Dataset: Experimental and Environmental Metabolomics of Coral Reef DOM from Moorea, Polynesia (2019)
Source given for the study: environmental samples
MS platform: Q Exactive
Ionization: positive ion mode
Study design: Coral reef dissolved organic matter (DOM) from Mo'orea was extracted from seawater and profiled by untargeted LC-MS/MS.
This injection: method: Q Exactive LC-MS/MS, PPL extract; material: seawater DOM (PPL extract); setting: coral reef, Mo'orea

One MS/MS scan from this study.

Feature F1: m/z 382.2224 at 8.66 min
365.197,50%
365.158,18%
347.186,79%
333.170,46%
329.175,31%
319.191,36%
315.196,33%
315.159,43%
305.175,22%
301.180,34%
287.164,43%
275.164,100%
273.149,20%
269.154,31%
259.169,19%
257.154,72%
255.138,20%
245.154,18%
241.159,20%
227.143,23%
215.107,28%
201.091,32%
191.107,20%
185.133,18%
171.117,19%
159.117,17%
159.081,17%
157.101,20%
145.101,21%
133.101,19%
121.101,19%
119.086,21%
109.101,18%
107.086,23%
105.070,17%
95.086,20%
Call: C20H32NO6+; most likely C20H28O6 as [M+NH4]+. No structure assigned. Estimated probability 0.99.
Annotated peaks: 365.197 C20H29O6+ (NH3 lost); 347.186 C20H27O5+ (H2O + NH3 lost); 333.170 C19H25O5+ (CH7NO lost); 329.175 C20H25O4+ (2 H2O + NH3 lost); 319.191 C19H27O4+ (CH5NO2 lost); 315.159 C19H23O4+ (CH9NO2 lost); 305.175 C18H25O4+ (C2H7NO2 lost); 301.180 C19H25O3+ (CH7NO3 lost); 287.164 C18H23O3+ (C2H9NO3 lost); 275.164 C17H23O3+; 273.149 C17H21O3+; 269.154 C18H21O2+; 259.169 C17H23O2+; 257.154 C17H21O2+; 255.138 C17H19O2+; 245.154 C16H21O2+; 241.159 C17H21O+; 201.091 C13H13O2+; 191.107 C12H15O2+; 185.133 C14H17+; 171.117 C13H15+; 159.117 C12H15+; 159.081 C11H11O+; 157.101 C12H13+; 121.101 C9H13+; 119.086 C9H11+; 109.101 C8H13+; 107.086 C8H11+; 105.070 C8H9+; 95.086 C7H11+
